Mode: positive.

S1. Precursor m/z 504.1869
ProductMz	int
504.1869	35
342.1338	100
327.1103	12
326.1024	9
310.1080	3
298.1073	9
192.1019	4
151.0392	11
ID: Ion formula C25H30NO10+; adduct and structure open. Collision energy 27.5.
Peak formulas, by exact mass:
  151.0392 C8H7O3+
  298.1073 C17H16NO4+
  326.1024 C18H16NO5+
  327.1103 C18H17NO5+•
  342.1338 C19H20NO5+
  504.1869 C25H30NO10+ precursor

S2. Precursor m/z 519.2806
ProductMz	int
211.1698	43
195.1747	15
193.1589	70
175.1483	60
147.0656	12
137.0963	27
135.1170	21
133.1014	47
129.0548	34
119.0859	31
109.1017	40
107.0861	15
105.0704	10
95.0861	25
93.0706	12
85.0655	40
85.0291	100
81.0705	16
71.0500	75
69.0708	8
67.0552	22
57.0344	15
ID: Ion formula C25H43O11+; adduct and structure open. Collision energy 27.5.
Peak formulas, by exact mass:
  57.0344 C3H5O+
  67.0552 C5H7+
  69.0708 C5H9+
  71.0500 C4H7O+
  81.0705 C6H9+
  85.0291 C4H5O2+
  85.0655 C5H9O+
  93.0706 C7H9+
  95.0861 C7H11+
  105.0704 C8H9+
  107.0861 C8H11+
  109.1017 C8H13+
  119.0859 C9H11+
  129.0548 C6H9O3+
  133.1014 C10H13+
  135.1170 C10H15+
  137.0963 C9H13O+
  147.0656 C6H11O4+
  175.1483 C13H19+
  193.1589 C13H21O+
  195.1747 C13H23O+
  211.1698 C13H23O2+

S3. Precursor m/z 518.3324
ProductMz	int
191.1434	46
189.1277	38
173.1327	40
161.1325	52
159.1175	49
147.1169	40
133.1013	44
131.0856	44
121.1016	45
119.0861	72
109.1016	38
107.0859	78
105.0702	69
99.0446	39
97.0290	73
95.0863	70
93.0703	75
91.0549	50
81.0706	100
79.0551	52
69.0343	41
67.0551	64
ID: Ion C26H48NO9+, likely [M+NH4]+ of C26H44O9; structure open. Collision energy 27.5.
Peak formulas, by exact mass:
  67.0551 C5H7+
  69.0343 C4H5O+
  79.0551 C6H7+
  81.0706 C6H9+
  91.0549 C7H7+
  93.0703 C7H9+
  95.0863 C7H11+
  97.0290 C5H5O2+
  99.0446 C5H7O2+
  105.0702 C8H9+
  107.0859 C8H11+
  109.1016 C8H13+
  119.0861 C9H11+
  121.1016 C9H13+
  131.0856 C10H11+
  133.1013 C10H13+
  147.1169 C11H15+
  159.1175 C12H15+
  161.1325 C12H17+
  173.1327 C13H17+
  189.1277 C13H17O+
  191.1434 C13H19O+

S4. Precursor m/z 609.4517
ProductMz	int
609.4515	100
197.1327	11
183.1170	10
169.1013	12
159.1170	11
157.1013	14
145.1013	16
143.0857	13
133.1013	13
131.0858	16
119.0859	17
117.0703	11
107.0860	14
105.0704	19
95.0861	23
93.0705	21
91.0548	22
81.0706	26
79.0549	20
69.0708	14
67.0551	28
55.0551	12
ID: Ion formula C39H61O5+; adduct and structure open. Collision energy 27.5.
Peak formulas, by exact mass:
  55.0551 C4H7+
  67.0551 C5H7+
  69.0708 C5H9+
  79.0549 C6H7+
  81.0706 C6H9+
  91.0548 C7H7+
  93.0705 C7H9+
  95.0861 C7H11+
  105.0704 C8H9+
  107.0860 C8H11+
  117.0703 C9H9+
  119.0859 C9H11+
  131.0858 C10H11+
  133.1013 C10H13+
  143.0857 C11H11+
  145.1013 C11H13+
  157.1013 C12H13+
  159.1170 C12H15+
  169.1013 C13H13+
  183.1170 C14H15+
  197.1327 C15H17+
  609.4515 C39H61O5+ precursor

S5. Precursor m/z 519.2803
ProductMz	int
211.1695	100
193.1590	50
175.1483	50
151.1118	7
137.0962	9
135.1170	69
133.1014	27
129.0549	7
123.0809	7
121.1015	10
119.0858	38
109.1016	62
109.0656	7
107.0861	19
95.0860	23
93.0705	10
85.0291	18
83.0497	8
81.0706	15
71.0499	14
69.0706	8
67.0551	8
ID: Ion C25H43O11+, likely [M+H]+ of C25H42O11; structure open. Class: Fatty Acyls. Collision energy 27.5.
Peak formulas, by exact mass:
  67.0551 C5H7+
  69.0706 C5H9+
  71.0499 C4H7O+
  81.0706 C6H9+
  83.0497 C5H7O+
  85.0291 C4H5O2+
  93.0705 C7H9+
  95.0860 C7H11+
  107.0861 C8H11+
  109.0656 C7H9O+
  109.1016 C8H13+
  119.0858 C9H11+
  121.1015 C9H13+
  123.0809 C8H11O+
  129.0549 C6H9O3+
  133.1014 C10H13+
  135.1170 C10H15+
  137.0962 C9H13O+
  151.1118 C10H15O+
  175.1483 C13H19+
  193.1590 C13H21O+
  211.1695 C13H23O2+

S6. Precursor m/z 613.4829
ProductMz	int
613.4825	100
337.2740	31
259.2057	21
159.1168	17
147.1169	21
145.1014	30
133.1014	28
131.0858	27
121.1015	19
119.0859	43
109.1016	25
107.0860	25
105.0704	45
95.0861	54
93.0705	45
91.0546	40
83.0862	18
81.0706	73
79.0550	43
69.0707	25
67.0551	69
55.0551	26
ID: Ion C39H65O5+, likely [M+H]+ of C39H64O5; structure open. Class: Glycerolipids. Collision energy 27.5.
Peak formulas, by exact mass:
  55.0551 C4H7+
  67.0551 C5H7+
  69.0707 C5H9+
  79.0550 C6H7+
  81.0706 C6H9+
  83.0862 C6H11+
  91.0546 C7H7+
  93.0705 C7H9+
  95.0861 C7H11+
  105.0704 C8H9+
  107.0860 C8H11+
  109.1016 C8H13+
  119.0859 C9H11+
  121.1015 C9H13+
  131.0858 C10H11+
  133.1014 C10H13+
  145.1014 C11H13+
  147.1169 C11H15+
  159.1168 C12H15+
  259.2057 C18H27O+
  337.2740 C21H37O3+
  613.4825 C39H65O5+ precursor

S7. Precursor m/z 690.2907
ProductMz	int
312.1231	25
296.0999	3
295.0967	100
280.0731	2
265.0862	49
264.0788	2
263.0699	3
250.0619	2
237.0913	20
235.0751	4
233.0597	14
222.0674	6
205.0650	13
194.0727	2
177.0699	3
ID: Unknown. Collision energy 27.5.

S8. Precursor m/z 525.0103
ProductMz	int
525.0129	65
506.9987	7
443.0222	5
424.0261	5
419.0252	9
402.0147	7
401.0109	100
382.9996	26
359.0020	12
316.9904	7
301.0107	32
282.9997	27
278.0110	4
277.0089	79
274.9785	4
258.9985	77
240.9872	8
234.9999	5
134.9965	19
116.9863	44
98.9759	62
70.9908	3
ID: No confident match or formula. Collision energy 27.5.

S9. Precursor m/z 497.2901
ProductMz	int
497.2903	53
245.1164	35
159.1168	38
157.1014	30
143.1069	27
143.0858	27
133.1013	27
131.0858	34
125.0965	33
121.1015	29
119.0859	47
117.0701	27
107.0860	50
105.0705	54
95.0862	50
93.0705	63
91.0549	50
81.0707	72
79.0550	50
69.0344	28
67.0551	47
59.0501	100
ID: Ion formula C30H41O6+; adduct and structure open. Collision energy 27.5.
Peak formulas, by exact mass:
  59.0501 C3H7O+
  67.0551 C5H7+
  69.0344 C4H5O+
  79.0550 C6H7+
  81.0707 C6H9+
  91.0549 C7H7+
  93.0705 C7H9+
  95.0862 C7H11+
  105.0705 C8H9+
  107.0860 C8H11+
  117.0701 C9H9+
  119.0859 C9H11+
  121.1015 C9H13+
  125.0965 C8H13O+
  131.0858 C10H11+
  133.1013 C10H13+
  143.0858 C11H11+
  143.1069 C8H15O2+
  157.1014 C12H13+
  159.1168 C12H15+
  497.2903 C30H41O6+ precursor

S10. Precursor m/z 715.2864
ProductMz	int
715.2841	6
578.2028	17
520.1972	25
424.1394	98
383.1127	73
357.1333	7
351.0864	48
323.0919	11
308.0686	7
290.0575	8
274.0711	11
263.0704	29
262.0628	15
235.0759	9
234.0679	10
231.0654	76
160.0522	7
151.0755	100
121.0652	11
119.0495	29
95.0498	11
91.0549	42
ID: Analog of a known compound (COc1cc(C2c3c(cc(OC)c(O)c3OC)C=C(C(=O)NCCc3ccc(O)cc3)C2C(=O)NCCc2ccc(O)cc2)cc(OC)c1O); mass difference +30.0106, +CH2O. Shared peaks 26, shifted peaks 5. That gives C39H42N2O11 ([M+H]+). The scaffold is a hypothesis. Collision energy 27.5.
Peak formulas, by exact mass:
  91.0549 C7H7+
  121.0652 C8H9O+
  151.0755 C9H11O2+
  231.0654 C13H11O4+
  234.0679 C16H10O2+•
  235.0759 C16H11O2+
  262.0628 C17H10O3+•
  263.0704 C17H11O3+
  323.0919 C19H15O5+
  351.0864 C20H15O6+
  357.1333 C20H21O6+
  383.1127 C21H19O7+
  424.1394 C23H22NO7+
  520.1972 C29H30NO8+
  578.2028 C31H32NO10+
  715.2841 C39H43N2O11+ precursor

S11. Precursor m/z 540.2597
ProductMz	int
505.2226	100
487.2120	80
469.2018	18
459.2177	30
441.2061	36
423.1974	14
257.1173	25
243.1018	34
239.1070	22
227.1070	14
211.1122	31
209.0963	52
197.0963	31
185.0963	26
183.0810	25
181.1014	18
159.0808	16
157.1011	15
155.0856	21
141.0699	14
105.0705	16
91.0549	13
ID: Ion formula C30H38NO8+; adduct and structure open. Collision energy 27.5.
Peak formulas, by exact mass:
  91.0549 C7H7+
  105.0705 C8H9+
  141.0699 C11H9+
  155.0856 C12H11+
  157.1011 C12H13+
  159.0808 C11H11O+
  181.1014 C14H13+
  183.0810 C13H11O+
  185.0963 C13H13O+
  197.0963 C14H13O+
  209.0963 C15H13O+
  211.1122 C15H15O+
  227.1070 C15H15O2+
  239.1070 C16H15O2+
  243.1018 C15H15O3+
  257.1173 C16H17O3+
  423.1974 C29H27O3+
  441.2061 C29H29O4+
  459.2177 C29H31O5+
  469.2018 C30H29O5+
  487.2120 C30H31O6+
  505.2226 C30H33O7+

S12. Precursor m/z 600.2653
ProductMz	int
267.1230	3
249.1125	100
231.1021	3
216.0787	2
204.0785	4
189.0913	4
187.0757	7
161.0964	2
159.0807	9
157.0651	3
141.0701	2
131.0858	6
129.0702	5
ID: Ion C28H42NO13+, likely [M+NH4]+ of C28H38O13; structure open. Class: Lignan glycosides. Collision energy 27.5.
Peak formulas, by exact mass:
  129.0702 C10H9+
  131.0858 C10H11+
  159.0807 C11H11O+
  187.0757 C12H11O2+
  189.0913 C12H13O2+
  249.1125 C14H17O4+
Possible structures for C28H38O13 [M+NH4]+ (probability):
  Lyoniresinol 9'-glucoside, COc1cc(C2c3c(cc(OC)c(O)c3OC)CC(CO)C2COC2OC(CO)C(O)C(O)C2O)cc(OC)c1O, p=0.26
  Lyoniresinol 9-glucoside, COc1cc(C2c3c(cc(OC)c(O)c3OC)CC(COC3OC(CO)C(O)C(O)C3O)C2CO)cc(OC)c1O, p=0.07
  other, p=0.67

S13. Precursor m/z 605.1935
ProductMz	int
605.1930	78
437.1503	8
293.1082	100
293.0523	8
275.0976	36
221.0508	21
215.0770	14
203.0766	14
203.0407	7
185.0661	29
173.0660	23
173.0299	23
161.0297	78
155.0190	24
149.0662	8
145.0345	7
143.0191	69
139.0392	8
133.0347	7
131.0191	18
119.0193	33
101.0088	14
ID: Unknown. Collision energy 27.5.

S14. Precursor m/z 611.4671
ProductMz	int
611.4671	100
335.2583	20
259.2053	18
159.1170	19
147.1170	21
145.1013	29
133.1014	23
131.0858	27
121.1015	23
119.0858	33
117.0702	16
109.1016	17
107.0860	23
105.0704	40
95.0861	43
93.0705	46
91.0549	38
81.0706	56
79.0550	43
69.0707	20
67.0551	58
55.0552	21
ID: Ion formula C39H63O5+; adduct and structure open. Collision energy 27.5.
Peak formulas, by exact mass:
  55.0552 C4H7+
  67.0551 C5H7+
  69.0707 C5H9+
  79.0550 C6H7+
  81.0706 C6H9+
  91.0549 C7H7+
  93.0705 C7H9+
  95.0861 C7H11+
  105.0704 C8H9+
  107.0860 C8H11+
  109.1016 C8H13+
  117.0702 C9H9+
  119.0858 C9H11+
  121.1015 C9H13+
  131.0858 C10H11+
  133.1014 C10H13+
  145.1013 C11H13+
  147.1170 C11H15+
  159.1170 C12H15+
  259.2053 C18H27O+
  335.2583 C21H35O3+
  611.4671 C39H63O5+ precursor

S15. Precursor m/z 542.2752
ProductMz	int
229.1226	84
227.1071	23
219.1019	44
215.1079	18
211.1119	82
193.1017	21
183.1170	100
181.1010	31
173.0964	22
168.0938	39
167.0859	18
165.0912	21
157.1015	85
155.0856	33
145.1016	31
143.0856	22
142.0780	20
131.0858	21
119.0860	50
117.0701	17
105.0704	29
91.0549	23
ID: Ion C30H40NO8+, likely [M+NH4]+ of C30H36O8; structure open. Class: Prenol lipids. Collision energy 27.5.
Peak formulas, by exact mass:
  91.0549 C7H7+
  105.0704 C8H9+
  117.0701 C9H9+
  119.0860 C9H11+
  131.0858 C10H11+
  142.0780 C11H10+•
  143.0856 C11H11+
  145.1016 C11H13+
  155.0856 C12H11+
  157.1015 C12H13+
  165.0912 C10H13O2+
  167.0859 C13H11+
  168.0938 C13H12+•
  173.0964 C12H13O+
  181.1010 C14H13+
  183.1170 C14H15+
  193.1017 C15H13+
  211.1119 C15H15O+
  215.1079 C14H15O2+
  219.1019 C13H15O3+
  227.1071 C15H15O2+
  229.1226 C15H17O2+

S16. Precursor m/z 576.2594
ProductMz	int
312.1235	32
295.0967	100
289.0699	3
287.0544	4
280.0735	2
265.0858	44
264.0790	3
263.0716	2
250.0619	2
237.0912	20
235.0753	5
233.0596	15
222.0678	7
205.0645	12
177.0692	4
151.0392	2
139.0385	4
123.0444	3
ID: Unknown. Collision energy 27.5.

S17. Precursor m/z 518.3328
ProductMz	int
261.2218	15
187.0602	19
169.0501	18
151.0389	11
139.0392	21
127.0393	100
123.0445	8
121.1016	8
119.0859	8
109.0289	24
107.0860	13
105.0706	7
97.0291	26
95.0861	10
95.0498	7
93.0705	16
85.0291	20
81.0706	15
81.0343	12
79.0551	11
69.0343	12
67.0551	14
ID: Ion C26H48NO9+, likely [M+NH4]+ of C26H44O9; structure open. Collision energy 27.5.
Peak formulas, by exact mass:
  67.0551 C5H7+
  69.0343 C4H5O+
  79.0551 C6H7+
  81.0343 C5H5O+
  81.0706 C6H9+
  85.0291 C4H5O2+
  93.0705 C7H9+
  95.0498 C6H7O+
  95.0861 C7H11+
  97.0291 C5H5O2+
  105.0706 C8H9+
  107.0860 C8H11+
  109.0289 C6H5O2+
  119.0859 C9H11+
  121.1016 C9H13+
  123.0445 C7H7O2+
  127.0393 C6H7O3+
  139.0392 C7H7O3+
  151.0389 C8H7O3+
  169.0501 C8H9O4+
  187.0602 C8H11O5+
  261.2218 C18H29O+

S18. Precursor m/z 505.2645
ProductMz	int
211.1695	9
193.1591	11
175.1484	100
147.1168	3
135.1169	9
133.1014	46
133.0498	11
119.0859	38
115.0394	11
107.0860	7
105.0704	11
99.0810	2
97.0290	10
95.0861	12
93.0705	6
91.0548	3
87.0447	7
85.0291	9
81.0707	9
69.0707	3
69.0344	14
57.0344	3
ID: Ion formula C24H41O11+; adduct and structure open. Collision energy 27.5.
Peak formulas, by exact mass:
  69.0344 C4H5O+
  81.0707 C6H9+
  85.0291 C4H5O2+
  87.0447 C4H7O2+
  93.0705 C7H9+
  95.0861 C7H11+
  97.0290 C5H5O2+
  105.0704 C8H9+
  107.0860 C8H11+
  115.0394 C5H7O3+
  119.0859 C9H11+
  133.0498 C5H9O4+
  133.1014 C10H13+
  135.1169 C10H15+
  175.1484 C13H19+
  193.1591 C13H21O+
  211.1695 C13H23O2+

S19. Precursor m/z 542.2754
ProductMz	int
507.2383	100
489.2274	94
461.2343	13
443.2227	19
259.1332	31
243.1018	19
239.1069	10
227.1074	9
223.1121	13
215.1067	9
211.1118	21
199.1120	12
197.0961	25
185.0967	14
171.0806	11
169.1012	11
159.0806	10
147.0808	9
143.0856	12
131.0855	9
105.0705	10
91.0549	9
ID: Ion C30H40NO8+, likely [M+NH4]+ of C30H36O8; structure open. Collision energy 27.5.
Peak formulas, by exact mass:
  91.0549 C7H7+
  105.0705 C8H9+
  131.0855 C10H11+
  143.0856 C11H11+
  147.0808 C10H11O+
  159.0806 C11H11O+
  169.1012 C13H13+
  171.0806 C12H11O+
  185.0967 C13H13O+
  197.0961 C14H13O+
  199.1120 C14H15O+
  211.1118 C15H15O+
  215.1067 C14H15O2+
  223.1121 C16H15O+
  227.1074 C15H15O2+
  239.1069 C16H15O2+
  243.1018 C15H15O3+
  259.1332 C16H19O3+
  443.2227 C29H31O4+
  461.2343 C29H33O5+
  489.2274 C30H33O6+
  507.2383 C30H35O7+

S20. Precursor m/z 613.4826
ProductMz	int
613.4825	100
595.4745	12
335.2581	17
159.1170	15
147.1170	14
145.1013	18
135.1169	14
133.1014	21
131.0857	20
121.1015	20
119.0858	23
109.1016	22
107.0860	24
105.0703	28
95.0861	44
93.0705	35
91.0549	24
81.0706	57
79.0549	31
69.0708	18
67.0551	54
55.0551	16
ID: Ion C39H65O5+, likely [M+H]+ of C39H64O5; structure open. Class: Glycerolipids. Collision energy 27.5.
Peak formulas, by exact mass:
  55.0551 C4H7+
  67.0551 C5H7+
  69.0708 C5H9+
  79.0549 C6H7+
  81.0706 C6H9+
  91.0549 C7H7+
  93.0705 C7H9+
  95.0861 C7H11+
  105.0703 C8H9+
  107.0860 C8H11+
  109.1016 C8H13+
  119.0858 C9H11+
  121.1015 C9H13+
  131.0857 C10H11+
  133.1014 C10H13+
  135.1169 C10H15+
  145.1013 C11H13+
  147.1170 C11H15+
  159.1170 C12H15+
  335.2581 C21H35O3+
  595.4745 C39H63O4+
  613.4825 C39H65O5+ precursor

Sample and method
Study organism: Laurus nobilis
Mass spectrometer: Q Exactive
Project: Reference metabolome of Laurus nobilis, several tissues, redundant spectra removed
